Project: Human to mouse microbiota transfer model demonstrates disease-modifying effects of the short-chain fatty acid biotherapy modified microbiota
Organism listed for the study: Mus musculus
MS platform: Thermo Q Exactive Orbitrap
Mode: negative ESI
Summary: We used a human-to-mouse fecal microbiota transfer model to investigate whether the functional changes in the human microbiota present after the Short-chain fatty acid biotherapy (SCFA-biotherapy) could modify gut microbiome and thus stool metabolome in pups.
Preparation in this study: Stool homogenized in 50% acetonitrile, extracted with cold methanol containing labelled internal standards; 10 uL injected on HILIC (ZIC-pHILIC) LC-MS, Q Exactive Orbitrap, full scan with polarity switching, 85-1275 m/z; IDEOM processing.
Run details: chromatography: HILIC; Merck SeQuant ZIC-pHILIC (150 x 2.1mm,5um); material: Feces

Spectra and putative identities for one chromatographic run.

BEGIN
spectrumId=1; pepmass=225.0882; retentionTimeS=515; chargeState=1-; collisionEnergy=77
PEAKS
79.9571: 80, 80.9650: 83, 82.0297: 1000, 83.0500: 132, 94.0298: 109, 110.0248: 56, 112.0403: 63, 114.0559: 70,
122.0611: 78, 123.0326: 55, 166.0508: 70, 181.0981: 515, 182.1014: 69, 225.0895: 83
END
Composition C10H13N2O4-; not identified further.
Peak formulas, by exact mass: m/z 82.0297 C4H4NO-; m/z 83.0500 C5H7O-; m/z 94.0298 C5H4NO-; m/z 110.0248 C5H4NO2-; m/z 112.0403 C5H6NO2-; m/z 114.0559 C5H8NO2-; m/z 122.0611 C7H8NO-; m/z 166.0508 C8H8NO3- (C2H5NO lost); m/z 181.0981 C9H13N2O2- (CO2 lost); m/z 225.0895 C10H13N2O4- precursor

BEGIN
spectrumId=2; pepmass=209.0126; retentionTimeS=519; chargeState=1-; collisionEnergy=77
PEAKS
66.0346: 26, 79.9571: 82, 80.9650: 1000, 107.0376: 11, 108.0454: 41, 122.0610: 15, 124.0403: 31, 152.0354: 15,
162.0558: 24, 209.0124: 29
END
C6H9O6S-; most likely C6H10O6S as [M-H]-. No structure assigned.
Peak formulas, by exact mass: m/z 80.9650 HO3S-; m/z 209.0124 C6H9O6S- precursor

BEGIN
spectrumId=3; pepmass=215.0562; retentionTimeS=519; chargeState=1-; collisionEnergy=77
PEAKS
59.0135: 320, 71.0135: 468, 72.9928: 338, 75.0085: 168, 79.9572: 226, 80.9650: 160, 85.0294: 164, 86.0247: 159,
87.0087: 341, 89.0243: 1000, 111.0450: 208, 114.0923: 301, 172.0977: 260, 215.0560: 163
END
C9H11O6-; most likely C9H12O6 as [M-H]-. No structure assigned.
Peak formulas, by exact mass: m/z 59.0135 C2H3O2-; m/z 71.0135 C3H3O2-; m/z 72.9928 C2HO3-; m/z 75.0085 C2H3O3-; m/z 85.0294 C4H5O2-; m/z 87.0087 C3H3O3-; m/z 89.0243 C3H5O3-; m/z 111.0450 C6H7O2-; m/z 215.0560 C9H11O6- precursor

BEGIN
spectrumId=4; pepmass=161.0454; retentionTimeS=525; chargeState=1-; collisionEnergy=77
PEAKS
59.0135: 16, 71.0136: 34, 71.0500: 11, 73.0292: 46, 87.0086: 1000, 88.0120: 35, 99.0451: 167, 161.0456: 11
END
Composition C6H9O5-; not identified further.
Peak formulas, by exact mass: m/z 73.0292 C3H5O2- (C3H4O3 lost); m/z 87.0086 C3H3O3- (C3H6O2 lost); m/z 99.0451 C5H7O2- (CH2O3 lost); m/z 161.0456 C6H9O5- precursor

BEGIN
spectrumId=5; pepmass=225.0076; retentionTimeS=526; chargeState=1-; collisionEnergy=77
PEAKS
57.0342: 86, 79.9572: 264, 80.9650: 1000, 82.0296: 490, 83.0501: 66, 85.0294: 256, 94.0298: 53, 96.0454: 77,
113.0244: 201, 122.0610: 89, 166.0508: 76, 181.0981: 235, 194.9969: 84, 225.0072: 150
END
C6H9O7S-; most likely C6H10O7S as [M-H]-. No structure assigned.
Peak formulas, by exact mass: m/z 57.0342 C3H5O-; m/z 80.9650 HO3S-; m/z 83.0501 C5H7O-; m/z 85.0294 C4H5O2-; m/z 113.0244 C5H5O3-; m/z 194.9969 C5H7O6S- (CH2O lost); m/z 225.0072 C6H9O7S- precursor

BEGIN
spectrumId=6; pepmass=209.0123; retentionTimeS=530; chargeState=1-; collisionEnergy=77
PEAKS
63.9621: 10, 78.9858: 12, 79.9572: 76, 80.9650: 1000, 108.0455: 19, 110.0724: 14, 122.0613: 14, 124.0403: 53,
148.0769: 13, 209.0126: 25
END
C6H9O6S-; most likely C6H10O6S as [M-H]-. No structure assigned.
Peak formulas, by exact mass: m/z 80.9650 HO3S-; m/z 209.0126 C6H9O6S- precursor

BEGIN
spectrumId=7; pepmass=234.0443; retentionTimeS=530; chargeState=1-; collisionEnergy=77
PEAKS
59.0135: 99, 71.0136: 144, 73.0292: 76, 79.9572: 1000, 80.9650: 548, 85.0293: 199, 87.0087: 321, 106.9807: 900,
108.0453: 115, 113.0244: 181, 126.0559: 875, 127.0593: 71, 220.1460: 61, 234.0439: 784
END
Composition C8H12NO5S-; not identified further.
Peak formulas, by exact mass: m/z 59.0135 C2H3O2-; m/z 71.0136 C3H3O2-; m/z 73.0292 C3H5O2-; m/z 80.9650 HO3S-; m/z 85.0293 C4H5O2-; m/z 87.0087 C3H3O3-; m/z 106.9807 C2H3O3S-; m/z 108.0453 C6H6NO-; m/z 113.0244 C5H5O3-; m/z 126.0559 C6H8NO2-; m/z 234.0439 C8H12NO5S- precursor

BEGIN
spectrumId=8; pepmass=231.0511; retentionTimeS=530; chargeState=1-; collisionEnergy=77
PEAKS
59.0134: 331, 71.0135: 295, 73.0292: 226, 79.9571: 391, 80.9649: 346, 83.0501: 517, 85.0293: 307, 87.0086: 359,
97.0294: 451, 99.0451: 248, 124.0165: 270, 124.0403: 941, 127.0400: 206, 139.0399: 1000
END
C9H11O7-; most likely C9H12O7 as [M-H]-. No structure assigned.
Peak formulas, by exact mass: m/z 59.0134 C2H3O2-; m/z 71.0135 C3H3O2-; m/z 73.0292 C3H5O2-; m/z 83.0501 C5H7O-; m/z 85.0293 C4H5O2-; m/z 87.0086 C3H3O3-; m/z 97.0294 C5H5O2-; m/z 99.0451 C5H7O2-; m/z 124.0165 C6H4O3-•; m/z 127.0400 C6H7O3-; m/z 139.0399 C7H7O3- (C2H4O4 lost)

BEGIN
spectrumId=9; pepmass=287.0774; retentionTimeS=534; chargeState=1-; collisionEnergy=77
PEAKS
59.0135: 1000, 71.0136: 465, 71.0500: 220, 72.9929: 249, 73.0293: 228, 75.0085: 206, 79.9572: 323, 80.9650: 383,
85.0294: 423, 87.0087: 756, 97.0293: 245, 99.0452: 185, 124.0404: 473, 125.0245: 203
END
Composition C12H15O8-; not identified further.
Peak formulas, by exact mass: m/z 59.0135 C2H3O2-; m/z 71.0136 C3H3O2-; m/z 71.0500 C4H7O-; m/z 72.9929 C2HO3-; m/z 73.0293 C3H5O2-; m/z 75.0085 C2H3O3-; m/z 85.0294 C4H5O2-; m/z 87.0087 C3H3O3-; m/z 97.0293 C5H5O2-; m/z 99.0452 C5H7O2-; m/z 125.0245 C6H5O3-

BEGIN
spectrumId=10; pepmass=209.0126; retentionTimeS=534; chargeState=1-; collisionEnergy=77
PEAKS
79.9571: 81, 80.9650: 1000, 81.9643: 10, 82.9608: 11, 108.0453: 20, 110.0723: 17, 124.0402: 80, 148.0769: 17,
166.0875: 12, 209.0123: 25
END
C6H9O6S-; most likely C6H10O6S as [M-H]-. No structure assigned.
Peak formulas, by exact mass: m/z 80.9650 HO3S-; m/z 209.0123 C6H9O6S- precursor

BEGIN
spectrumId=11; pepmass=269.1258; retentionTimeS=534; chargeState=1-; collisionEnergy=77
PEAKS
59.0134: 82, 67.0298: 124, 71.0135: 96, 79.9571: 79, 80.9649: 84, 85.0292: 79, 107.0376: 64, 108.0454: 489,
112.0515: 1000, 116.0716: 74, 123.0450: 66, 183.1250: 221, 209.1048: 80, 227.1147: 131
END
C11H17N4O4-; most likely C11H18N4O4 as [M-H]-. No structure assigned. Likely class: Carboxylic acids and derivatives.
Peak formulas, by exact mass: m/z 59.0134 C2H3O2-; m/z 67.0298 C3H3N2-; m/z 71.0135 C3H3O2-; m/z 85.0292 C4H5O2-; m/z 108.0454 C6H6NO-; m/z 112.0515 C4H6N3O-; m/z 116.0716 C5H10NO2-; m/z 123.0450 C7H7O2-; m/z 183.1250 C8H15N4O- (C3H2O3 lost); m/z 209.1048 C9H13N4O2- (C2H4O2 lost); m/z 227.1147 C9H15N4O3- (C2H2O lost)

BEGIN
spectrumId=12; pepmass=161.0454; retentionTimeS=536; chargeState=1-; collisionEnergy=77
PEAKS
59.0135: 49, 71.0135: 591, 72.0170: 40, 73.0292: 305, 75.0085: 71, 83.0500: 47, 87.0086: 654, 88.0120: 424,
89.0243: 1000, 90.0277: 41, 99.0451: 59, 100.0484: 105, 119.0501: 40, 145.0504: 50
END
Composition C6H9O5-; not identified further.
Peak formulas, by exact mass: m/z 59.0135 C2H3O2-; m/z 71.0135 C3H3O2- (C3H6O3 lost); m/z 73.0292 C3H5O2- (C3H4O3 lost); m/z 75.0085 C2H3O3- (C4H6O2 lost); m/z 83.0500 C5H7O- (CH2O4 lost); m/z 87.0086 C3H3O3- (C3H6O2 lost); m/z 89.0243 C3H5O3- (C3H4O2 lost); m/z 99.0451 C5H7O2- (CH2O3 lost)

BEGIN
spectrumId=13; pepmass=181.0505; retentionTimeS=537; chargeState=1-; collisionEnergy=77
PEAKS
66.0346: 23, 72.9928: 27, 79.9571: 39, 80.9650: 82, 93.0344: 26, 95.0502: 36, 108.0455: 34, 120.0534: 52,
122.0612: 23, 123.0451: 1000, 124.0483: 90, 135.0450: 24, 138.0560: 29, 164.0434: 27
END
Composition C9H9O4-; not identified further.
Peak formulas, by exact mass: m/z 123.0451 C7H7O2- (C2H2O2 lost)

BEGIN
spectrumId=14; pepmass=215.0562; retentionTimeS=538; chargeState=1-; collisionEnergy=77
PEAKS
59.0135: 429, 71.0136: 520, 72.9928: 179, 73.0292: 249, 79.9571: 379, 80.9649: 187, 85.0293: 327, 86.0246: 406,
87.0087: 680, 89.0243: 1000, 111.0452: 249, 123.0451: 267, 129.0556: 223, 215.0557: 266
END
C9H11O6-; most likely C9H12O6 as [M-H]-. No structure assigned.
Peak formulas, by exact mass: m/z 59.0135 C2H3O2-; m/z 71.0136 C3H3O2-; m/z 72.9928 C2HO3-; m/z 73.0292 C3H5O2-; m/z 85.0293 C4H5O2-; m/z 87.0087 C3H3O3-; m/z 89.0243 C3H5O3-; m/z 111.0452 C6H7O2-; m/z 123.0451 C7H7O2- (C2H4O4 lost); m/z 129.0556 C6H9O3- (C3H2O3 lost); m/z 215.0557 C9H11O6- precursor

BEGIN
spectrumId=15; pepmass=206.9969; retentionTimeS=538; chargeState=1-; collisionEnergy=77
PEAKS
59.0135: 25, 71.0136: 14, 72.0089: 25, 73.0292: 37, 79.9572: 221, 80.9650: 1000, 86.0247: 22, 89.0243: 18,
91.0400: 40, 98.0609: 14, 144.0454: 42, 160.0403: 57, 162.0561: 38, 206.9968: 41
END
C6H7O6S-; most likely C6H8O6S as [M-H]-. No structure assigned.
Peak formulas, by exact mass: m/z 80.9650 HO3S-; m/z 206.9968 C6H7O6S- precursor
Structure candidates for C6H8O6S [M-H]-, most likely first: hydroxy-[5-(hydroxymethyl)furan-2-yl]methanesulfonic acid, O=S(=O)(O)C(O)c1ccc(CO)o1 (0.31); 2-(2,5-dioxooxolan-3-yl)ethanesulfonic acid, O=C1CC(CCS(=O)(=O)O)C(=O)O1 (0.05); (4-methyl-2,5-dioxooxolan-3-yl)methanesulfonic acid, CC1C(=O)OC(=O)C1CS(=O)(=O)O (0.05); 4.5-Dimethyl-3-hydroxy-2,5-dihydrofuran-2-one sulfate, CC1=C(OS(=O)(=O)O)C(=O)OC1C (0.03); something else (0.56)

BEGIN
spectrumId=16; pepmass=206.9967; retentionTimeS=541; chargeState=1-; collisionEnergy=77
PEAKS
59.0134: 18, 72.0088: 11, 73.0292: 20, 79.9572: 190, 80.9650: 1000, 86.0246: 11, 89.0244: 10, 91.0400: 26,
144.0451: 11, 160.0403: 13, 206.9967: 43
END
C6H7O6S-; most likely C6H8O6S as [M-H]-. No structure assigned.
Peak formulas, by exact mass: m/z 80.9650 HO3S-; m/z 206.9967 C6H7O6S- precursor
Structure candidates for C6H8O6S [M-H]-, most likely first: hydroxy-[5-(hydroxymethyl)furan-2-yl]methanesulfonic acid, O=S(=O)(O)C(O)c1ccc(CO)o1 (0.31); 2-(2,5-dioxooxolan-3-yl)ethanesulfonic acid, O=C1CC(CCS(=O)(=O)O)C(=O)O1 (0.05); (4-methyl-2,5-dioxooxolan-3-yl)methanesulfonic acid, CC1C(=O)OC(=O)C1CS(=O)(=O)O (0.05); 4.5-Dimethyl-3-hydroxy-2,5-dihydrofuran-2-one sulfate, CC1=C(OS(=O)(=O)O)C(=O)OC1C (0.03); something else (0.56)

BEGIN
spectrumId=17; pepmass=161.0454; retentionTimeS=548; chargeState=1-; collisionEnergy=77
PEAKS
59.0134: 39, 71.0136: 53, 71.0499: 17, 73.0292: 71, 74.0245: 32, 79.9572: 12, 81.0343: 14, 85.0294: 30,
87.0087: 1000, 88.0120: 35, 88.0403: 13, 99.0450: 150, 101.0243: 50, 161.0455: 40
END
Composition C6H9O5-; not identified further.
Peak formulas, by exact mass: m/z 71.0136 C3H3O2- (C3H6O3 lost); m/z 73.0292 C3H5O2- (C3H4O3 lost); m/z 87.0087 C3H3O3- (C3H6O2 lost); m/z 99.0450 C5H7O2- (CH2O3 lost); m/z 101.0243 C4H5O3- (C2H4O2 lost); m/z 161.0455 C6H9O5- precursor

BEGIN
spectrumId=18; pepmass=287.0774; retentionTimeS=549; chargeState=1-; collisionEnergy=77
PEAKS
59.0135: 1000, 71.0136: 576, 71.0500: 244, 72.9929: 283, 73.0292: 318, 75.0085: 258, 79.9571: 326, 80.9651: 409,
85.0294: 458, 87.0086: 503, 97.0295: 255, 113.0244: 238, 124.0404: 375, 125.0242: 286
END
Composition C12H15O8-; not identified further.
Peak formulas, by exact mass: m/z 59.0135 C2H3O2-; m/z 71.0136 C3H3O2-; m/z 71.0500 C4H7O-; m/z 72.9929 C2HO3-; m/z 73.0292 C3H5O2-; m/z 75.0085 C2H3O3-; m/z 85.0294 C4H5O2-; m/z 87.0086 C3H3O3-; m/z 97.0295 C5H5O2-; m/z 113.0244 C5H5O3-; m/z 125.0242 C6H5O3-

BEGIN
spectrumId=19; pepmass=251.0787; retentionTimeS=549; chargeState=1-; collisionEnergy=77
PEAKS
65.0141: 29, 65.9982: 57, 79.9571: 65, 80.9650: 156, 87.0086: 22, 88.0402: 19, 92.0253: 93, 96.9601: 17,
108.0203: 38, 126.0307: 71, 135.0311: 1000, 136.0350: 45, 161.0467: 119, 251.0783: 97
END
Neutral formula C10H12N4O4 ([M-H]-); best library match Deoxyinosine, SMILES OCC1OC(n2cnc3c(O)ncnc32)CC1O.
Peak formulas, by exact mass: m/z 92.0253 C4H2N3-; m/z 108.0203 C4H2N3O-; m/z 126.0307 C4H4N3O2-; m/z 135.0311 C5H3N4O- (piece *n1cnc2c(O)ncnc21); m/z 161.0467 C7H5N4O- (C3H6O3 lost); m/z 251.0783 C10H11N4O4- precursor

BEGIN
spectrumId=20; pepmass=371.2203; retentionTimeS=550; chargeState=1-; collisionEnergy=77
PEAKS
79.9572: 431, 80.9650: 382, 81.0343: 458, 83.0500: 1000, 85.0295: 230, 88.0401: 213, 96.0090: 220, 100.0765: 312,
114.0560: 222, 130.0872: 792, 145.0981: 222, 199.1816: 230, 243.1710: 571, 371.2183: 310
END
Composition C18H31N2O6-; not identified further.
Peak formulas, by exact mass: m/z 81.0343 C5H5O-; m/z 83.0500 C5H7O-; m/z 85.0295 C4H5O2-; m/z 88.0401 C3H6NO2-; m/z 96.0090 C4H2NO2-; m/z 100.0765 C5H10NO-; m/z 114.0560 C5H8NO2-; m/z 130.0872 C6H12NO2-; m/z 145.0981 C6H13N2O2-; m/z 199.1816 C11H23N2O-; m/z 243.1710 C12H23N2O3-; m/z 371.2183 C18H31N2O6- precursor

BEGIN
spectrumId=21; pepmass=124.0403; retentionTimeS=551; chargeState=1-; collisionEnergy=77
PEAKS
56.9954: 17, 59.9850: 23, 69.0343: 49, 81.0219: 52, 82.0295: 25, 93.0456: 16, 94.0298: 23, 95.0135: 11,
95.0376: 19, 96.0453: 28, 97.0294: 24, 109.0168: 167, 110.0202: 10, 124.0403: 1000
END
C6H6NO2-; most likely C6H7NO2 as [M-H]-. No structure assigned.
Peak formulas, by exact mass: m/z 69.0343 C4H5O- (C2HNO lost); m/z 81.0219 C4H3NO-•; m/z 82.0295 C4H4NO- (C2H2O lost); m/z 94.0298 C5H4NO- (CH2O lost); m/z 95.0135 C5H3O2- (CH3N lost); m/z 95.0376 C5H5NO-•; m/z 96.0453 C5H6NO- (CO lost); m/z 97.0294 C5H5O2- (HCN lost); m/z 109.0168 C5H3NO2-•; m/z 124.0403 C6H6NO2- precursor

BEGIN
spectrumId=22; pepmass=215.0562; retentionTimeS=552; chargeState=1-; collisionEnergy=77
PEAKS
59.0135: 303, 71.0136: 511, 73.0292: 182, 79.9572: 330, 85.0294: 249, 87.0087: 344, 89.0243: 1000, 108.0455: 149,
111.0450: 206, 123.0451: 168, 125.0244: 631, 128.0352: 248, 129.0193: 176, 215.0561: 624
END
Composition C9H11O6-; not identified further.
Peak formulas, by exact mass: m/z 59.0135 C2H3O2-; m/z 71.0136 C3H3O2-; m/z 73.0292 C3H5O2-; m/z 85.0294 C4H5O2-; m/z 87.0087 C3H3O3-; m/z 89.0243 C3H5O3-; m/z 111.0450 C6H7O2-; m/z 123.0451 C7H7O2- (C2H4O4 lost); m/z 125.0244 C6H5O3- (C3H6O3 lost); m/z 129.0193 C5H5O4- (C4H6O2 lost); m/z 215.0561 C9H11O6- precursor

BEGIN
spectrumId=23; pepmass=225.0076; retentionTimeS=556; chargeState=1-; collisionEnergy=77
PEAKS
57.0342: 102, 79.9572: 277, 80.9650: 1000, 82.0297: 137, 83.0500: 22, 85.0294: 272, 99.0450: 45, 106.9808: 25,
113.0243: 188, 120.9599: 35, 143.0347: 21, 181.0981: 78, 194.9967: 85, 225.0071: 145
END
Composition C6H9O7S-; not identified further.
Peak formulas, by exact mass: m/z 57.0342 C3H5O-; m/z 80.9650 HO3S-; m/z 85.0294 C4H5O2-; m/z 99.0450 C5H7O2-; m/z 113.0243 C5H5O3-; m/z 194.9967 C5H7O6S- (CH2O lost); m/z 225.0071 C6H9O7S- precursor

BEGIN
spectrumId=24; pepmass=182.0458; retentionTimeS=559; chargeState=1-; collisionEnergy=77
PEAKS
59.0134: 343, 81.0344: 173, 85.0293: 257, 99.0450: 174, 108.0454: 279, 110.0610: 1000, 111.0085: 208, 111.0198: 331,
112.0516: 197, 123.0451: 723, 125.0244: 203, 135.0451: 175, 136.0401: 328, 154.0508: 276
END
Composition C8H8NO4-; not identified further.
Peak formulas, by exact mass: m/z 59.0134 C2H3O2-; m/z 81.0344 C5H5O-; m/z 85.0293 C4H5O2- (C4H3NO2 lost); m/z 99.0450 C5H7O2- (C3HNO2 lost); m/z 108.0454 C6H6NO- (C2H2O3 lost); m/z 110.0610 C6H8NO- (C2O3 lost); m/z 111.0085 C5H3O3- (C3H5NO lost); m/z 123.0451 C7H7O2- (CHNO2 lost); m/z 125.0244 C6H5O3- (C2H3NO lost); m/z 136.0401 C7H6NO2- (CH2O2 lost); m/z 154.0508 C7H8NO3- (CO lost)

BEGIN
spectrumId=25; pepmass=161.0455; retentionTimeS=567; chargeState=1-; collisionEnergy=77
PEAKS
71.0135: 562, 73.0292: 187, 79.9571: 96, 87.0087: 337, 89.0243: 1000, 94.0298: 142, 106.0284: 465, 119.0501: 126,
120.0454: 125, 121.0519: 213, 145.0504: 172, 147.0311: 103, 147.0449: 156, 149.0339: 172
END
Composition C6H9O5-; not identified further.
Peak formulas, by exact mass: m/z 71.0135 C3H3O2- (C3H6O3 lost); m/z 73.0292 C3H5O2- (C3H4O3 lost); m/z 87.0087 C3H3O3- (C3H6O2 lost); m/z 89.0243 C3H5O3- (C3H4O2 lost)

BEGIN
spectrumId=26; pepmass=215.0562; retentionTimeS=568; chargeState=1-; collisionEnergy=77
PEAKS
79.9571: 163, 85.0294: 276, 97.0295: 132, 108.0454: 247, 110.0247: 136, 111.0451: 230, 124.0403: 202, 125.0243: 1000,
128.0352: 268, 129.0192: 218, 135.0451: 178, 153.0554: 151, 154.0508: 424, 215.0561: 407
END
C9H11O6-; most likely C9H12O6 as [M-H]-. No structure assigned.
Peak formulas, by exact mass: m/z 85.0294 C4H5O2-; m/z 97.0295 C5H5O2-; m/z 111.0451 C6H7O2-; m/z 125.0243 C6H5O3- (C3H6O3 lost); m/z 129.0192 C5H5O4- (C4H6O2 lost); m/z 135.0451 C8H7O2- (CH4O4 lost); m/z 153.0554 C8H9O3- (CH2O3 lost); m/z 215.0561 C9H11O6- precursor

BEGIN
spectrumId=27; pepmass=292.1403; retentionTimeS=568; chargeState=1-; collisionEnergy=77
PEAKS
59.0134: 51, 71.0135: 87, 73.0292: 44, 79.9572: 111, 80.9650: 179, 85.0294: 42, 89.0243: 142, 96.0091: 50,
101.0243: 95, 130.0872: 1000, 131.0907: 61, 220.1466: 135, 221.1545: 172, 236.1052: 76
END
C12H22NO7-; most likely C12H23NO7 as [M-H]-. No structure assigned.
Peak formulas, by exact mass: m/z 59.0134 C2H3O2-; m/z 71.0135 C3H3O2-; m/z 73.0292 C3H5O2-; m/z 85.0294 C4H5O2-; m/z 89.0243 C3H5O3-; m/z 96.0091 C4H2NO2-; m/z 101.0243 C4H5O3-; m/z 130.0872 C6H12NO2-

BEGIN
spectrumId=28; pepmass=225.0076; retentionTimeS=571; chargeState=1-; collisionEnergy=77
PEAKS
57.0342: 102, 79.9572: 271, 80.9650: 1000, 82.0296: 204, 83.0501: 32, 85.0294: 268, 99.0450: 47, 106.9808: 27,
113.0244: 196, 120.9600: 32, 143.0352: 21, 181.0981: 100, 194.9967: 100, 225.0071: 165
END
Composition C6H9O7S-; not identified further.
Peak formulas, by exact mass: m/z 57.0342 C3H5O-; m/z 80.9650 HO3S-; m/z 85.0294 C4H5O2-; m/z 99.0450 C5H7O2-; m/z 113.0244 C5H5O3-; m/z 194.9967 C5H7O6S- (CH2O lost); m/z 225.0071 C6H9O7S- precursor

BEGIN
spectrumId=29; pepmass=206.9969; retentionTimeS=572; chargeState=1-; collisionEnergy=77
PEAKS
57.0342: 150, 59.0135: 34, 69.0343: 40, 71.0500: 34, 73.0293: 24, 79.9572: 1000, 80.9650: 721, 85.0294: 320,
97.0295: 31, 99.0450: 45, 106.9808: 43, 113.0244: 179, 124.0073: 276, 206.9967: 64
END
Composition C6H7O6S-; not identified further.
Peak formulas, by exact mass: m/z 57.0342 C3H5O-; m/z 69.0343 C4H5O-; m/z 80.9650 HO3S-; m/z 85.0294 C4H5O2-; m/z 99.0450 C5H7O2-; m/z 106.9808 C2H3O3S-; m/z 113.0244 C5H5O3- (CH2O3S lost); m/z 206.9967 C6H7O6S- precursor

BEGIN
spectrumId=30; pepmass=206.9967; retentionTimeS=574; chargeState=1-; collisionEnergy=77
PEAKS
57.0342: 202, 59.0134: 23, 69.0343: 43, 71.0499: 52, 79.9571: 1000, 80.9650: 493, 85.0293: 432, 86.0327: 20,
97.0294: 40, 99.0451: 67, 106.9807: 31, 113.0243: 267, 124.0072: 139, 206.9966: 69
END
Composition C6H7O6S-; not identified further.
Peak formulas, by exact mass: m/z 57.0342 C3H5O-; m/z 69.0343 C4H5O-; m/z 71.0499 C4H7O-; m/z 80.9650 HO3S-; m/z 85.0293 C4H5O2-; m/z 97.0294 C5H5O2-; m/z 99.0451 C5H7O2-; m/z 113.0243 C5H5O3- (CH2O3S lost); m/z 206.9966 C6H7O6S- precursor
